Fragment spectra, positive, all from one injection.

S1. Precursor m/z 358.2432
VS [50-100%]: 103.0753 [C5H11O2+]	89.0597 [C4H9O2+]	59.0496 [C3H7O+] | S [15-50%]: 133.0859	147.1015 [C7H15O3+]	341.2171 [C15H33O8+]	144.1019	86.0965 | M [4-15%]: 129.1021	87.0441 [C4H7O2+]	177.1122 [C8H17O4+]	72.0810	70.0654	200.1391	84.0809	142.1227	123.1167 [C9H15+]	116.0704
Result: The ion is C15H36NO8+. Likely class: Organooxygen compounds. Observed at 158 s.

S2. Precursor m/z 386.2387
VS [50-100%]: 87.0441 [C4H7O2+]	89.0597 [C4H9O2+] | S [15-50%]: 133.0859	131.0703 [C6H11O3+]	70.0654 | M [4-15%]: 113.0596 [C6H9O2+]	219.1228	363.1478	283.1745 [C12H27O7+]	177.1124 [C8H17O4+]	86.0965	72.0810	73.0286 [C3H5O2+]	229.1544	175.0965 [C8H15O4+]	103.0390 [C4H7O3+]	215.1392	282.1210
Result: Likely formula C16H32O9 ([M+NH4]+, ion C16H36NO9+). Observed at 159 s.

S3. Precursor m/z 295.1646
VS [50-100%]: 112.0757 [C6H10NO+]	130.0863 [C6H12NO2+] | S [15-50%]: 295.1653 [C15H23N2O4+ (precursor)]	140.0706 [C7H10NO2+]	87.0441 [C4H7O2+] | M [4-15%]: 86.0965 [C5H12N+]	72.0810 [C4H10N+]	277.1544 [C15H21N2O3+]	84.0809 [C5H10N+]	70.0654 [C4H8N+]	120.0808 [C8H10N+]	192.1019 [C11H14NO2+]	129.1021 [C6H13N2O+]	224.1758	164.1071 [C10H14NO+]
Result: Likely formula C15H22N2O4 ([M+H]+, ion C15H23N2O4+). Likely class: Carboxylic acids and derivatives. Observed at 160 s.

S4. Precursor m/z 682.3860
VS [50-100%]: 89.0597 [C4H9O2+]	133.0859 | S [15-50%]: 177.1121 [C8H17O4+] | M [4-15%]: 87.0441 [C4H7O2+]	503.3062 [C22H47O12+]
Result: Likely formula C28H56O17 ([M+NH4]+, ion C28H60NO17+). Likely class: Organooxygen compounds. Observed at 161 s.
Structure candidates for C28H56O17 [M+NH4]+, most likely first: OCCOCCOCCOCCOCCOCCOCCOCCOCCOCCOCCOC1OC(CO)C(O)C(O)C1O (in silico), p=0.16; other, p=0.84

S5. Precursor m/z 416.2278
VS [50-100%]: 89.0597 [C4H9O2+]	202.1072 [C9H16NO4+]	216.1231 [C10H18NO4+]	133.0858 | S [15-50%]: 123.1168 [C9H15+]	416.2273 [C20H34NO8+ (precursor)]	145.0495 [C6H9O4+]	159.0652 [C7H11O4+]	86.0964 [C5H12N+] | M [4-15%]: 81.0699 [C6H9+]	84.0808 [C5H10N+]	70.0654 [C4H8N+]	116.0705 [C5H10NO2+]	177.1121 [C8H17O4+]	290.1379	249.1169	102.0914 [C5H12NO+]	87.0441 [C4H7O2+]
Result: Likely formula C20H33NO8 ([M+H]+, ion C20H34NO8+). Observed at 162 s.

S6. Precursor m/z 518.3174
VS [50-100%]: 103.0389 [C4H7O3+]	89.0597 [C4H9O2+]	133.0859 | S [15-50%]: 87.0441 [C4H7O2+]	177.1122 [C8H17O4+] | M [4-15%]: 131.0703 [C6H11O3+]	147.0651 [C6H11O4+]	473.2593 [C20H41O12+]	175.0965 [C8H15O4+]	70.0654	235.1176 [C10H19O6+]	191.0913 [C8H15O5+]	86.0964	518.3141 [C22H48NO12+ (precursor)]	113.0596 [C6H9O2+]	72.0810	103.0753 [C5H11O2+]	447.3456
Result: Likely formula C22H44O12 ([M+NH4]+, ion C22H48NO12+). Likely class: Carboxylic acids and derivatives. Observed at 165 s.
Structure candidates for C22H44O12 [M+NH4]+, most likely first: CCOC(=O)COCCOCCOCCOCCOCCOCCOCCOCCOCCO (in silico), p=0.20; COC(=O)CCOCCOCCOCCOCCOCCOCCOCCOCCOCCO, p=0.03; other, p=0.77

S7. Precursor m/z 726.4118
VS [50-100%]: 89.0597 [C4H9O2+]	133.0858 | S [15-50%]: 177.1120 [C8H17O4+] | M [4-15%]: 87.0441 [C4H7O2+]
Result: Likely formula C30H60O18 ([M+NH4]+, ion C30H64NO18+). Likely class: Organooxygen compounds. Observed at 167 s.
Structure candidates for C30H60O18 [M+NH4]+, most likely first: OCCOCCOCCOCCOCCOCCOCCOCCOCCOCCOCCOCCOC1OC(CO)C(O)C(O)C1O (in silico), p=0.18; other, p=0.82

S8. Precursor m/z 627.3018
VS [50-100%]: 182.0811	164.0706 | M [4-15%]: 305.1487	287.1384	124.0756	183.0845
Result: Unknown. Observed at 169 s.

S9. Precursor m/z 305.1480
VS [50-100%]: 164.0706 [C9H10NO2+] | S [15-50%]: 182.0811 [C9H12NO3+]	136.0757 [C8H10NO+] | M [4-15%]: 138.0912 [C8H12NO+]	89.0597	124.0754 [C7H10NO+]	287.1386 [C16H19N2O3+]
Result: The ion is C16H21N2O4+. Observed at 170 s.

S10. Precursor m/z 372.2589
VS [50-100%]: 89.0597 [C4H9O2+] | S [15-50%]: 133.0858 | M [4-15%]: 177.1122 [C8H17O4+]	86.0965	142.1225	72.0810	90.0630	259.1437	87.0441 [C4H7O2+]	283.1745 [C12H27O7+]	70.0654	231.1493	134.0892
Result: Likely formula C16H34O8 ([M+NH4]+, ion C16H38NO8+). Likely class: Organooxygen compounds. Observed at 170 s.
Structure candidates for C16H34O8 [M+NH4]+, most likely first: COCCOCCOCCOCCOCCOCCOCCOC, p=0.08; CC(O)COC(C)COCCOCCOCCOCCOCCO (in silico), p=0.06; OCCCOCCOCCOCCOCCOCCOCCCO, p=0.04; other, p=0.82

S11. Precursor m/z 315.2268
VS [50-100%]: 156.1383 [C9H18NO+] | S [15-50%]: 86.0965 [C5H12N+]	157.1328 [C8H17N2O+]	144.0807 [C10H10N+] | M [4-15%]: 231.1494 [C14H19N2O+]	70.0654 [C4H8N+]	315.2284 [C16H31N2O4+ (precursor)]	121.0647 [C8H9O+]	185.1286 [C9H17N2O2+]	255.1121	72.0810 [C4H10N+]	275.0156	84.0809 [C5H10N+]	149.0596 [C9H9O2+]	193.1391	88.0756 [C4H10NO+]	171.0916 [C11H11N2+]	102.0912 [C5H12NO+]
Result: Likely formula C16H30N2O4 ([M+H]+, ion C16H31N2O4+). Likely class: Carboxylic acids and derivatives. Observed at 170 s.

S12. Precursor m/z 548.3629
VS [50-100%]: 89.0597 [C4H9O2+]	133.0859 | S [15-50%]: 177.1121 [C8H17O4+] | M [4-15%]: 87.0441 [C4H7O2+]	503.3070 [C22H47O12+]
Result: Likely formula C24H50O12 ([M+NH4]+, ion C24H54NO12+). Likely class: Organooxygen compounds. Observed at 170 s.
Structure candidates for C24H50O12 [M+NH4]+, most likely first: CCOCCOCCOCCOCCOCCOCCOCCOCCOCCOCCOCCO (in silico), p=0.13; other, p=0.87

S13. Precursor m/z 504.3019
VS [50-100%]: 89.0597 [C4H9O2+]	133.0859	117.0546 [C5H9O3+] | M [4-15%]: 177.1122 [C8H17O4+]	87.0441 [C4H7O2+]	73.0286 [C3H5O2+]	99.0441 [C5H7O2+]	415.2538 [C18H39O10+]
Result: Likely formula C21H42O12 ([M+NH4]+, ion C21H46NO12+). Likely class: Carboxylic acids and derivatives. Observed at 174 s.
Structure candidates for C21H42O12 [M+NH4]+, most likely first: O=C(O)CCOCCOCCOCCOCCOCCOCCOCCOCCOCCO, p=0.14; COC(=O)COCCOCCOCCOCCOCCOCCOCCOCCOCCO, p=0.07; other, p=0.79

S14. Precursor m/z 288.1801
VS [50-100%]: 74.0603 [C3H8NO+] | S [15-50%]: 288.1794 [C14H26NO5+ (precursor)]	86.0965 [C5H12N+]	72.0811 [C4H10N+]	100.0756 [C5H10NO+] | M [4-15%]: 156.1384 [C9H18NO+]	84.0808 [C5H10N+]	58.0656 [C3H8N+]	123.1169 [C9H15+]	129.1022	89.0597 [C4H9O2+]	70.0654 [C4H8N+]	110.0963 [C7H12N+]	56.0499 [C3H6N+]	193.0654	81.0698 [C6H9+]
Result: Likely formula C14H25NO5 ([M+H]+, ion C14H26NO5+). Observed at 175 s.
Structure candidates for C14H25NO5 [M+H]+, most likely first: COC(=O)CCC(=O)OC1CC(C)(C)N(O)C(C)(C)C1, p=0.16; CC1(C)CC(OC(=O)CCCC(=O)O)CC(C)(C)N1O (in silico), p=0.11; CC(CC(=O)O)C(=O)OC1CC(C)(C)N(O)C(C)(C)C1, p=0.04; other, p=0.69

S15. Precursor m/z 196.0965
VS [50-100%]: 108.0807 [C7H10N+]	136.0757 [C8H10NO+] | S [15-50%]: 150.0914 [C9H12NO+]	168.1019 [C9H14NO2+]	178.0862 [C10H12NO2+] | M [4-15%]: 196.0967 [C10H14NO3+ (precursor)]	134.0964 [C9H12N+]
Result: Likely formula C10H13NO3 ([M+H]+, ion C10H14NO3+). Observed at 178 s.
Structure candidates for C10H13NO3 [M+H]+, most likely first: 3-(5-formyl-2,4-dimethyl-1H-pyrrol-3-yl)propanoic acid, Cc1[nH]c(C=O)c(C)c1CCC(=O)O, p=0.47; 3-(2-formyl-4,5-dimethyl-1H-pyrrol-3-yl)propanoic acid, Cc1[nH]c(C=O)c(CCC(=O)O)c1C, p=0.04; 3-(4-ethyl-5-formyl-1H-pyrrol-3-yl)propanoic acid, CCc1c(CCC(=O)O)c[nH]c1C=O, p=0.03; 3-(3-formyl-2,4-dimethylpyrrol-1-yl)propanoic acid, Cc1cn(CCC(=O)O)c(C)c1C=O, p=0.03; other, p=0.43

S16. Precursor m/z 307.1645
VS [50-100%]: 164.0706 [C9H10NO2+] | S [15-50%]: 138.0913 [C8H12NO+]	182.0811 [C9H12NO3+]	152.0706 [C8H10NO2+] | M [4-15%]: 136.0757 [C8H10NO+]	126.0913 [C7H12NO+]	170.0812 [C8H12NO3+]	124.0756 [C7H10NO+]
Result: The ion is C16H23N2O4+. Observed at 180 s.

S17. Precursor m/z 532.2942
VS [50-100%]: 89.0597 [C4H9O2+]	133.0859	70.0654 | S [15-50%]: 315.1558	145.0495 [C6H9O4+]	73.0287 [C3H5O2+]	87.0441 [C4H7O2+]	86.0965 | M [4-15%]: 117.0547 [C5H9O3+]	101.0597 [C5H9O2+]	177.1121 [C8H17O4+]	315.6575	72.0810	99.0442 [C5H7O2+]	129.1021	180.1013 [C10H14NO2+]	169.1336	84.0809
Result: The ion is C22H46NO13+. Observed at 181 s.

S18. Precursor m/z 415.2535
VS [50-100%]: 89.0597 [C4H9O2+]	133.0859 | S [15-50%]: 117.0910 [C6H13O2+]	73.0650 [C4H9O+] | M [4-15%]: 177.1122 [C8H17O4+]	87.0441 [C4H7O2+]	161.1173 [C8H17O3+]	86.0965
Result: [M+H]+ of C18H38O10: Nonaethylene glycol, OCCOCCOCCOCCOCCOCCOCCOCCOCCO, or an isomer much like it. Likely class: Organooxygen compounds. Observed at 182 s.
Structure candidates for C18H38O10 [M+H]+, most likely first: Nonaethylene glycol, OCCOCCOCCOCCOCCOCCOCCOCCOCCO, p=0.44; other, p=0.56

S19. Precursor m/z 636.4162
VS [50-100%]: 89.0597 [C4H9O2+]	133.0859 | S [15-50%]: 177.1121 [C8H17O4+] | M [4-15%]: 87.0441 [C4H7O2+]	103.0389 [C4H7O3+]	131.0703 [C6H11O3+]
Result: Likely formula C28H58O14 ([M+NH4]+, ion C28H62NO14+). Likely class: Organooxygen compounds. Observed at 182 s.
Structure candidates for C28H58O14 [M+NH4]+, most likely first: CCOCCOCCOCCOCCOCCOCCOCCOCCOCCOCCOCCOCCOCCO, p=0.19; OCCOCCOCCOCCOCCOCCOCCCCOCCOCCOCCOCCOCCOCCO (in silico), p=0.13; other, p=0.68

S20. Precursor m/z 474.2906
VS [50-100%]: 87.0441 [C4H7O2+] | S [15-50%]: 89.0597 [C4H9O2+] | M [4-15%]: 133.0858
Result: Likely formula C20H40O11 ([M+NH4]+, ion C20H44NO11+). Likely class: Organooxygen compounds. Observed at 184 s.
Structure candidates for C20H40O11 [M+NH4]+, most likely first: CC(=O)OCCOCCOCCOCCOCCOCCOCCOCCOCCO (in silico), p=0.23; other, p=0.77

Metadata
Organism or sample type: Homo sapiens
Acquired on: Q Exactive
Study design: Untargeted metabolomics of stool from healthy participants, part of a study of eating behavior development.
Clinical group: healthy
Material: stool
Method: C18 RP-UHPLC, Q Exactive, positive mode
Extract: ethanol-water (9:1)
Project: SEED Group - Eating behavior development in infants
